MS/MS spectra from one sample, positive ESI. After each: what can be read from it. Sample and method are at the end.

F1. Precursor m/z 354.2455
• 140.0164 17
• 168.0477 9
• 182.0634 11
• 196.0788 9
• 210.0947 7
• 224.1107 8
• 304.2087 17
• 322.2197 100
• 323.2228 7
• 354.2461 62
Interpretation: Likely formula C20H35NO2S ([M+H]+, ion C20H36NO2S+). (p = 0.98). RT 6.1 min.
Annotated peaks: m/z 140.0164 C6H6NOS+; m/z 168.0477 C8H10NOS+; m/z 182.0634 C9H12NOS+; m/z 196.0788 C10H14NOS+; m/z 210.0947 C11H16NOS+; m/z 224.1107 C12H18NOS+; m/z 304.2087 C19H30NS+ (CH6O2 lost); m/z 322.2197 C19H32NOS+ (CH4O lost); m/z 354.2461 C20H36NO2S+ (precursor)

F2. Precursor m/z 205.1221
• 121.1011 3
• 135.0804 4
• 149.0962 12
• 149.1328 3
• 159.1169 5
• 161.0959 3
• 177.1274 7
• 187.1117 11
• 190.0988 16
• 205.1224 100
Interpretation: The ion is C13H17O2+. (p = 1.00). RT 6.2 min.
Annotated peaks: m/z 135.0804 C9H11O+ (C4H6O lost); m/z 149.0962 C10H13O+ (C3H4O lost); m/z 149.1328 C11H17+ (C2O2 lost); m/z 159.1169 C12H15+ (CH2O2 lost); m/z 161.0959 C11H13O+ (C2H4O lost); m/z 177.1274 C12H17O+ (CO lost); m/z 187.1117 C13H15O+ (H2O lost); m/z 190.0988 C12H14O2+•; m/z 205.1224 C13H17O2+ (precursor)

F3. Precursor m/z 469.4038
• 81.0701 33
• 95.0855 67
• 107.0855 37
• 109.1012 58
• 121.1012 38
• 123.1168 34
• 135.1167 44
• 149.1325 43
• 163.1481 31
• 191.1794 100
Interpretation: Likely formula C32H52O2 ([M+H]+, ion C32H53O2+). (p = 0.76). RT 6.2 min.
Annotated peaks: m/z 81.0701 C6H9+; m/z 95.0855 C7H11+; m/z 107.0855 C8H11+; m/z 109.1012 C8H13+; m/z 123.1168 C9H15+; m/z 149.1325 C11H17+; m/z 163.1481 C12H19+; m/z 191.1794 C14H23+

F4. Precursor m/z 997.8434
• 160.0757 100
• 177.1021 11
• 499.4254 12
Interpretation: Not annotated. RT 6.2 min.

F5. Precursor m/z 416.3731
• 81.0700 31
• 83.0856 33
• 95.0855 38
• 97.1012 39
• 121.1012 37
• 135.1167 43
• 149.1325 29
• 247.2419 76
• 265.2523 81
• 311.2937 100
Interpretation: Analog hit: MG 18:1 | [M+NH4]+ | delta +42.0470 | +C3H6. So [M+NH4]+ of C24H46O4. Treat the relationship as a lead only. RT 6.2 min.
Annotated peaks: m/z 81.0700 C6H9+; m/z 83.0856 C6H11+; m/z 95.0855 C7H11+; m/z 97.1012 C7H13+; m/z 149.1325 C11H17+

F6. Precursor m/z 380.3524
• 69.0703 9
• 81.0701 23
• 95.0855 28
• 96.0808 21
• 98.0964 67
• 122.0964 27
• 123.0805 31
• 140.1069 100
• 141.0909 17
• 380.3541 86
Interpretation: Best ion formula, uncertain: C24H46NO2+. (p = 0.76). RT 6.3 min.
Annotated peaks: m/z 69.0703 C5H9+; m/z 81.0701 C6H9+; m/z 95.0855 C7H11+; m/z 96.0808 C6H10N+; m/z 98.0964 C6H12N+; m/z 122.0964 C8H12N+; m/z 123.0805 C8H11O+; m/z 140.1069 C8H14NO+; m/z 141.0909 C8H13O2+; m/z 380.3541 C24H46NO2+ (precursor)

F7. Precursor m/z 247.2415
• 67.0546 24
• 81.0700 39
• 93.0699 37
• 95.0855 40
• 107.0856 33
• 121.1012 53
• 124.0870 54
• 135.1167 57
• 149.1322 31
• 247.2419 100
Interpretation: The ion is C18H31+. (p = 1.00). RT 6.3 min.
Annotated peaks: m/z 67.0546 C5H7+; m/z 81.0700 C6H9+; m/z 93.0699 C7H9+; m/z 95.0855 C7H11+; m/z 107.0856 C8H11+; m/z 149.1322 C11H17+ (C7H14 lost); m/z 247.2419 C18H31+ (precursor)

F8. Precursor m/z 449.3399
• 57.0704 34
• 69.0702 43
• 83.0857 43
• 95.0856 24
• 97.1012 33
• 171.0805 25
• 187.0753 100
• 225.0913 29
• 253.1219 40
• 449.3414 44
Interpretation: The ion is C31H45O2+. Class: Prenol lipids. (p = 0.91). RT 6.4 min.
Annotated peaks: m/z 57.0704 C4H9+; m/z 69.0702 C5H9+; m/z 83.0857 C6H11+; m/z 95.0856 C7H11+; m/z 97.1012 C7H13+; m/z 171.0805 C12H11O+; m/z 187.0753 C12H11O2+; m/z 225.0913 C15H13O2+; m/z 253.1219 C17H17O2+; m/z 449.3414 C31H45O2+ (precursor)

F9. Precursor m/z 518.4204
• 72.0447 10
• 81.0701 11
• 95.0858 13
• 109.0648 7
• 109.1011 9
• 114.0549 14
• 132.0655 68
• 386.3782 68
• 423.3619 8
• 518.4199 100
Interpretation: Likely formula C32H55NO4 ([M+H]+, ion C32H56NO4+). Class: Steroids and steroid derivatives. (p = 0.81). RT 6.4 min.
Annotated peaks: m/z 72.0447 C3H6NO+; m/z 81.0701 C6H9+; m/z 95.0858 C7H11+; m/z 109.0648 C7H9O+; m/z 109.1011 C8H13+; m/z 114.0549 C5H8NO2+; m/z 132.0655 C5H10NO3+; m/z 386.3782 C27H48N+; m/z 423.3619 C30H47O+ (C2H9NO3 lost); m/z 518.4199 C32H56NO4+ (precursor)

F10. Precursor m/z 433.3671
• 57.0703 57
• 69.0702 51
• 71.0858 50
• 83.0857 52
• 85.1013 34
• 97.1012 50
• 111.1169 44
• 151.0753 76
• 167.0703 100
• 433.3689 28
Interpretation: Best ion formula, uncertain: C28H49O3+. Another ion of the same compound would help confirm this. (p = 0.55). RT 6.5 min.
Annotated peaks: m/z 57.0703 C4H9+; m/z 69.0702 C5H9+; m/z 71.0858 C5H11+; m/z 83.0857 C6H11+; m/z 85.1013 C6H13+; m/z 97.1012 C7H13+; m/z 111.1169 C8H15+; m/z 151.0753 C9H11O2+; m/z 167.0703 C9H11O3+; m/z 433.3689 C28H49O3+ (precursor)

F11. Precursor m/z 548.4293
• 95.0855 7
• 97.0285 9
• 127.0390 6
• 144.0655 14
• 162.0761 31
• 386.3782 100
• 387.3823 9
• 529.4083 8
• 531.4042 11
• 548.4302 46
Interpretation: Best ion formula, uncertain: C33H58NO5+. (p = 0.78). RT 6.5 min.
Annotated peaks: m/z 95.0855 C7H11+; m/z 97.0285 C5H5O2+; m/z 127.0390 C6H7O3+; m/z 144.0655 C6H10NO3+; m/z 162.0761 C6H12NO4+; m/z 386.3782 C27H48N+; m/z 531.4042 C33H55O5+ (NH3 lost); m/z 548.4302 C33H58NO5+ (precursor)

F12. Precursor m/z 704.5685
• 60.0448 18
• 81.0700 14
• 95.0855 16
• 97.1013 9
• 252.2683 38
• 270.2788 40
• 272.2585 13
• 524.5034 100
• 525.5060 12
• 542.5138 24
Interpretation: Likely formula C39H77NO9 ([M+H]+, ion C39H78NO9+). (p = 0.95). RT 6.5 min.
Annotated peaks: m/z 60.0448 C2H6NO+; m/z 81.0700 C6H9+; m/z 95.0855 C7H11+; m/z 97.1013 C7H13+; m/z 252.2683 C17H34N+; m/z 270.2788 C17H36NO+; m/z 272.2585 C16H34NO2+; m/z 524.5034 C33H66NO3+; m/z 542.5138 C33H68NO4+

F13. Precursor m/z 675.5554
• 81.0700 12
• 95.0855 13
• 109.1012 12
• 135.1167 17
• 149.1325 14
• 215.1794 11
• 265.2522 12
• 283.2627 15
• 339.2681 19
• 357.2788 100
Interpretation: The ion is C42H75O6+. (p = 0.90). RT 6.6 min.
Annotated peaks: m/z 81.0700 C6H9+; m/z 95.0855 C7H11+; m/z 109.1012 C8H13+; m/z 149.1325 C11H17+; m/z 215.1794 C16H23+; m/z 265.2522 C18H33O+; m/z 283.2627 C18H35O2+; m/z 339.2681 C24H35O+; m/z 357.2788 C24H37O2+

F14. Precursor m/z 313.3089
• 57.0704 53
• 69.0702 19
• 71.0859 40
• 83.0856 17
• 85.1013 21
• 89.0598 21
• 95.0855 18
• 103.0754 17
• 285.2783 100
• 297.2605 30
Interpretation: The ion is C20H41O2+. (p = 1.00). RT 6.6 min.
Annotated peaks: m/z 57.0704 C4H9+; m/z 69.0702 C5H9+; m/z 71.0859 C5H11+; m/z 83.0856 C6H11+; m/z 85.1013 C6H13+; m/z 95.0855 C7H11+; m/z 103.0754 C5H11O2+; m/z 285.2783 C18H37O2+ (C2H4 lost)

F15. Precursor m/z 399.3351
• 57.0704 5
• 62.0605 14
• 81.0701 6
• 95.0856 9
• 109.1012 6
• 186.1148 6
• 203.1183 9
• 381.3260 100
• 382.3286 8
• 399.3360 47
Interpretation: Best ion formula, uncertain: C26H43N2O+. (p = 0.61). RT 6.6 min.
Annotated peaks: m/z 57.0704 C4H9+; m/z 62.0605 C2H8NO+; m/z 81.0701 C6H9+; m/z 95.0856 C7H11+; m/z 109.1012 C8H13+; m/z 203.1183 C12H15N2O+; m/z 381.3260 C26H41N2+ (H2O lost); m/z 399.3360 C26H43N2O+ (precursor)

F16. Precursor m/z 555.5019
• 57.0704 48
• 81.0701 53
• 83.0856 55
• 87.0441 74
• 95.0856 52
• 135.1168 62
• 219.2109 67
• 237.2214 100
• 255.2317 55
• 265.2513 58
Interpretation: Likely formula C34H66O5 ([M+H]+, ion C34H67O5+). (p = 0.91). RT 6.7 min.
Annotated peaks: m/z 57.0704 C4H9+; m/z 81.0701 C6H9+; m/z 83.0856 C6H11+; m/z 87.0441 C4H7O2+; m/z 95.0856 C7H11+; m/z 219.2109 C16H27+; m/z 237.2214 C16H29O+; m/z 255.2317 C16H31O2+; m/z 265.2513 C18H33O+

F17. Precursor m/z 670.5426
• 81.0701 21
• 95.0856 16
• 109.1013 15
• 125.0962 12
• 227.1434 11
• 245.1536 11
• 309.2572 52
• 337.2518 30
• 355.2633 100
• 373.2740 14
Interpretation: Likely formula C42H68O5 ([M+NH4]+, ion C42H72NO5+). Class: Steroids and steroid derivatives. (p = 0.96). RT 6.7 min.
Annotated peaks: m/z 81.0701 C6H9+; m/z 95.0856 C7H11+; m/z 109.1013 C8H13+; m/z 125.0962 C8H13O+; m/z 227.1434 C16H19O+; m/z 245.1536 C16H21O2+; m/z 309.2572 C23H33+; m/z 337.2518 C24H33O+; m/z 355.2633 C24H35O2+; m/z 373.2740 C24H37O3+
Ranked candidates for C42H68O5 [M+NH4]+: 0.17 CCCCCC=CCC=CCCCCCCCC(=O)OC1CCC2(C)C(CCC3C2CC(=O)C2(C)C(C(C)CCC(=O)O)CCC32)C1 (in silico); 0.83 none of these

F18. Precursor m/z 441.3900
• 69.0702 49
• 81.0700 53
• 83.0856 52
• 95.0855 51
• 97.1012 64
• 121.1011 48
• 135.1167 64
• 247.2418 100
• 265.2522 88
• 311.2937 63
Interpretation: Formula only (level 4): C27H52O4, [M+H]+. RT 6.8 min.
Annotated peaks: m/z 69.0702 C5H9+; m/z 81.0700 C6H9+; m/z 83.0856 C6H11+; m/z 95.0855 C7H11+; m/z 97.1012 C7H13+; m/z 265.2522 C18H33O+; m/z 311.2937 C20H39O2+

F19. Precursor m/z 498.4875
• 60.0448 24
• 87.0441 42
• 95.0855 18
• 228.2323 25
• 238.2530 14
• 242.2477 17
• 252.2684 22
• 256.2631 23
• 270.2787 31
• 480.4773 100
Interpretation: Likely formula C31H63NO3 ([M+H]+, ion C31H64NO3+). (p = 1.00). RT 6.8 min.
Annotated peaks: m/z 60.0448 C2H6NO+; m/z 87.0441 C4H7O2+; m/z 95.0855 C7H11+; m/z 228.2323 C14H30NO+; m/z 238.2530 C16H32N+; m/z 242.2477 C15H32NO+; m/z 252.2684 C17H34N+; m/z 256.2631 C16H34NO+; m/z 270.2787 C17H36NO+; m/z 480.4773 C31H62NO2+ (H2O lost)

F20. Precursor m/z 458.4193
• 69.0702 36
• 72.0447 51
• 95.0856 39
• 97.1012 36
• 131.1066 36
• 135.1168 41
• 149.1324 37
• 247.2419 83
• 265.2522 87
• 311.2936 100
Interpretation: Formula only (level 4): ion C27H56NO4+; adduct uncertain. RT 6.8 min.
Annotated peaks: m/z 69.0702 C5H9+; m/z 95.0856 C7H11+; m/z 97.1012 C7H13+; m/z 131.1066 C7H15O2+; m/z 149.1324 C11H17+; m/z 247.2419 C18H31+; m/z 311.2936 C20H39O2+

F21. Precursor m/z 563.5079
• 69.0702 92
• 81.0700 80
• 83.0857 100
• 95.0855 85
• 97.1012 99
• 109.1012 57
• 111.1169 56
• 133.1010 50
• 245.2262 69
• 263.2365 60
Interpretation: The ion is C36H67O4+. (p = 0.97). RT 6.8 min.
Annotated peaks: m/z 69.0702 C5H9+; m/z 81.0700 C6H9+; m/z 83.0857 C6H11+; m/z 95.0855 C7H11+; m/z 97.1012 C7H13+; m/z 109.1012 C8H13+; m/z 111.1169 C8H15+; m/z 245.2262 C18H29+; m/z 263.2365 C18H31O+

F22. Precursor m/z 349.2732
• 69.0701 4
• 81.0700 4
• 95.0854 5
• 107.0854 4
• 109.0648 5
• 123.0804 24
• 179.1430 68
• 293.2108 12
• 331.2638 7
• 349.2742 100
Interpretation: The ion is C22H37O3+. (p = 0.99). RT 6.9 min.
Annotated peaks: m/z 69.0701 C5H9+; m/z 81.0700 C6H9+; m/z 95.0854 C7H11+; m/z 107.0854 C8H11+; m/z 109.0648 C7H9O+; m/z 123.0804 C8H11O+; m/z 179.1430 C12H19O+; m/z 293.2108 C18H29O3+ (C4H8 lost); m/z 331.2638 C22H35O2+ (H2O lost); m/z 349.2742 C22H37O3+ (precursor)

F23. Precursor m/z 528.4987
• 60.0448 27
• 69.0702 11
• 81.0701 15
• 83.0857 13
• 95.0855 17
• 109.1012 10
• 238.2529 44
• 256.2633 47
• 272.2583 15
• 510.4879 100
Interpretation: Likely formula C32H65NO4 ([M+H]+, ion C32H66NO4+). (p = 0.99). RT 6.9 min.
Annotated peaks: m/z 60.0448 C2H6NO+; m/z 69.0702 C5H9+; m/z 81.0701 C6H9+; m/z 83.0857 C6H11+; m/z 95.0855 C7H11+; m/z 109.1012 C8H13+; m/z 238.2529 C16H32N+; m/z 256.2633 C16H34NO+; m/z 272.2583 C16H34NO2+; m/z 510.4879 C32H64NO3+ (H2O lost)

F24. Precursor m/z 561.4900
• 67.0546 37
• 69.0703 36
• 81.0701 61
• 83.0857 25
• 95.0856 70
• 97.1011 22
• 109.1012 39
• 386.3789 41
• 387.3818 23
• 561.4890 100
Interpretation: The ion is C36H65O4+. (p = 1.00). RT 6.9 min.
Annotated peaks: m/z 67.0546 C5H7+; m/z 69.0703 C5H9+; m/z 81.0701 C6H9+; m/z 83.0857 C6H11+; m/z 95.0856 C7H11+; m/z 97.1011 C7H13+; m/z 109.1012 C8H13+; m/z 387.3818 C24H51O3+; m/z 561.4890 C36H65O4+ (precursor)
Ranked candidates for C36H66O5 [M+H-H2O]+: 0.04 CCCCCCC(O)CC=CCCCCCCCC(=O)OC(=O)CCCCCCCC=CCC(O)CCCCCC; 0.04 CCCCCC=CCC(CCCCCCCCC(=O)O)OC(CC=CCCCCC)CCCCCCCCC(=O)O; 0.04 CCCCCCC(CC=CCCCCCCCC(=O)O)OC(CC=CCCCCCCCC(=O)O)CCCCCC; 0.03 CCCCCCC(O)CC=CCCCCCCCC(=O)OC(CC=CCCCCCCCC(=O)O)CCCCCC; 0.85 none of these

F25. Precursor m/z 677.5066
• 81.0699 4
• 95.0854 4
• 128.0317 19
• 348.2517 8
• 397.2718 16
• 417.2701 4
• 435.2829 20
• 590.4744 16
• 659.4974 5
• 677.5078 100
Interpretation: Likely formula C37H70N2O7 ([M+Na]+, ion C37H70N2NaO7+). (p = 0.94). RT 6.9 min.
Annotated peaks: m/z 81.0699 C6H9+; m/z 95.0854 C7H11+; m/z 128.0317 C3H7NNaO3+; m/z 397.2718 C21H37N2O5+; m/z 435.2829 C22H40N2NaO5+; m/z 659.4974 C37H68N2NaO6+ (H2O lost); m/z 677.5078 C37H70N2NaO7+ (precursor)
Ranked candidates for C37H70N2O7 [M+Na]+: 0.30 CC(C)CCCCCCCCCCCC(=O)OC(CCCCCCCCCCCC(C)C)CC(=O)NCC(=O)NC(CO)C(=O)O; 0.16 NAGlySer 15:0/17:0, CCCCCCCCCCCCCCC(=O)OC(CCCCCCCC)CCCCCCCC(=O)NCC(=O)NC(CO)C(=O)O; 0.05 CCCC(C)CCCCCCCCCC(CC(=O)NCC(=O)NC(CO)C(=O)O)OC(=O)CCCCCCCCCCCC(C)C; 0.49 none of these

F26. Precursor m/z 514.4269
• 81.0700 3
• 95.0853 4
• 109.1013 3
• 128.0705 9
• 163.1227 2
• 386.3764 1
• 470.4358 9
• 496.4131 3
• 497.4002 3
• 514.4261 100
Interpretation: Best ion formula, uncertain: C33H56NO3+. (p = 0.70). RT 7.0 min.
Annotated peaks: m/z 81.0700 C6H9+; m/z 95.0853 C7H11+; m/z 109.1013 C8H13+; m/z 128.0705 C6H10NO2+; m/z 386.3764 C27H48N+; m/z 470.4358 C32H56NO+ (CO2 lost); m/z 496.4131 C33H54NO2+ (H2O lost); m/z 497.4002 C33H53O3+ (NH3 lost); m/z 514.4261 C33H56NO3+ (precursor)

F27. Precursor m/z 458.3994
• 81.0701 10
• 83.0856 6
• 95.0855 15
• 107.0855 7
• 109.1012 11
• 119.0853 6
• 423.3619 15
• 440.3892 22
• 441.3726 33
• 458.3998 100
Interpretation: The ion is C30H52NO2+. (p = 1.00). RT 7.1 min.
Annotated peaks: m/z 81.0701 C6H9+; m/z 83.0856 C6H11+; m/z 95.0855 C7H11+; m/z 107.0855 C8H11+; m/z 109.1012 C8H13+; m/z 119.0853 C9H11+; m/z 423.3619 C30H47O+ (H2O + NH3 lost); m/z 440.3892 C30H50NO+ (H2O lost); m/z 441.3726 C30H49O2+ (NH3 lost); m/z 458.3998 C30H52NO2+ (precursor)

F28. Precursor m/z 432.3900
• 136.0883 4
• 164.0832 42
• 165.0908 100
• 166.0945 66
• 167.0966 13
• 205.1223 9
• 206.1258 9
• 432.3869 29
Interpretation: Not annotated. RT 7.1 min.

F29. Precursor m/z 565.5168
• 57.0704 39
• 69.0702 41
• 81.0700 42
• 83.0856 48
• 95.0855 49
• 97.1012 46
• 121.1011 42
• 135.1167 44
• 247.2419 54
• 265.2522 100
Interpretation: The ion is C36H69O4+. Class: Fatty Acyls. (p = 1.00). RT 7.2 min.
Annotated peaks: m/z 57.0704 C4H9+; m/z 69.0702 C5H9+; m/z 81.0700 C6H9+; m/z 83.0856 C6H11+; m/z 95.0855 C7H11+; m/z 97.1012 C7H13+; m/z 247.2419 C18H31+; m/z 265.2522 C18H33O+

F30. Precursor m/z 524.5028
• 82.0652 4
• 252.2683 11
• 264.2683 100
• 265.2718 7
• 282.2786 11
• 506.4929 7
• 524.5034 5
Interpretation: Fragments are those of a ceramide. Mass fits Cer 18:1;O2/15:0, C33H65NO3, as [M+H]+. Double-bond positions are not determined. RT 7.2 min.
Annotated peaks: m/z 82.0652 C5H8N+; m/z 252.2683 C17H34N+; m/z 264.2683 C18H34N+; m/z 282.2786 C18H36NO+; m/z 506.4929 C33H64NO2+ (H2O lost); m/z 524.5034 C33H66NO3+ (precursor)

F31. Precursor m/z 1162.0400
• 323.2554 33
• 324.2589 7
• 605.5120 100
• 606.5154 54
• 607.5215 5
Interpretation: No confident match or formula. RT 7.2 min.

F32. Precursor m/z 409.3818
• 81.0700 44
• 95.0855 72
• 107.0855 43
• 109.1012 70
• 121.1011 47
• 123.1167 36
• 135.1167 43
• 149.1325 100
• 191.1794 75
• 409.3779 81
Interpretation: Not annotated. RT 7.2 min.

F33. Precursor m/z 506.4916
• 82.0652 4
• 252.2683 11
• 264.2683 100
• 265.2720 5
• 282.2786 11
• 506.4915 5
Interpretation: Head-group and chain ions give ceramide: Cer 18:1;O2/15:0, C33H65NO3, [M+H-H2O]+. Double-bond positions are not determined. RT 7.2 min.
Annotated peaks: m/z 82.0652 C5H8N+; m/z 252.2683 C17H34N+; m/z 264.2683 C18H34N+; m/z 282.2786 C18H36NO+; m/z 506.4915 C33H64NO2+ (precursor)

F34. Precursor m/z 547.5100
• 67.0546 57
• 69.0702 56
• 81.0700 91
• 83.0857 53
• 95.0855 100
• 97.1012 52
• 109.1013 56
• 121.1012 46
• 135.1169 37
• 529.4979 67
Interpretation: Best ion formula, uncertain: C36H67O3+. (p = 0.67). RT 7.2 min.
Annotated peaks: m/z 67.0546 C5H7+; m/z 69.0702 C5H9+; m/z 81.0700 C6H9+; m/z 83.0857 C6H11+; m/z 95.0855 C7H11+; m/z 97.1012 C7H13+; m/z 109.1013 C8H13+; m/z 529.4979 C36H65O2+ (H2O lost)

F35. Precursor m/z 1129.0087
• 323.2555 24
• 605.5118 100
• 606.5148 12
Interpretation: No annotation. RT 7.2 min.

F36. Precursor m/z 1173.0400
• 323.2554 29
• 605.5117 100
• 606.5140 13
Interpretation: Unknown. RT 7.2 min.

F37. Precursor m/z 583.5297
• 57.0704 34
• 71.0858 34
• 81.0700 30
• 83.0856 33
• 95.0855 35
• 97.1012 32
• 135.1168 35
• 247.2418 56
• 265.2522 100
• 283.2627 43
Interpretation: Likely formula C36H70O5 ([M+H]+, ion C36H71O5+). Class: Fatty Acyls. (p = 0.92). RT 7.3 min.
Annotated peaks: m/z 57.0704 C4H9+; m/z 71.0858 C5H11+; m/z 81.0700 C6H9+; m/z 83.0856 C6H11+; m/z 95.0855 C7H11+; m/z 97.1012 C7H13+; m/z 247.2418 C18H31+; m/z 265.2522 C18H33O+; m/z 283.2627 C18H35O2+
Ranked candidates for C36H70O5 [M+H]+: 0.16 12-(12-hydroxyoctadecanoyloxy)octadecanoic acid, CCCCCCC(O)CCCCCCCCCCC(=O)OC(CCCCCC)CCCCCCCCCCC(=O)O; 0.05 12-(7-hydroxyoctadecanoyloxy)octadecanoic acid, CCCCCCCCCCCC(O)CCCCCC(=O)OC(CCCCCC)CCCCCCCCCCC(=O)O; 0.03 8-hydroxyoctadecanoyl 8-hydroxyoctadecanoate, CCCCCCCCCCC(O)CCCCCCC(=O)OC(=O)CCCCCCC(O)CCCCCCCCCC; 0.76 none of these

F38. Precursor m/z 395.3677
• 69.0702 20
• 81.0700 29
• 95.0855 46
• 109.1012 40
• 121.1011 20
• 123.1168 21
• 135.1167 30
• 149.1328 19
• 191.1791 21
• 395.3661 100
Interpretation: The ion is C29H47+. Class: Steroids and steroid derivatives. (p = 0.99). RT 7.3 min.
Annotated peaks: m/z 69.0702 C5H9+; m/z 81.0700 C6H9+; m/z 95.0855 C7H11+; m/z 109.1012 C8H13+; m/z 123.1168 C9H15+; m/z 149.1328 C11H17+; m/z 191.1791 C14H23+; m/z 395.3661 C29H47+ (precursor)

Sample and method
Species: Homo sapiens
Acquired on: Q Exactive
Study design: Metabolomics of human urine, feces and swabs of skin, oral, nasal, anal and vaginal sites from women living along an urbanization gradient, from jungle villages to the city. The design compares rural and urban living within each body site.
Method: C18 positive ESI, Q Exactive
Material: feces
Clinical group: healthy
Extract: ethanol-water (9:1)
Project: Amerindians UrbanizationGradient
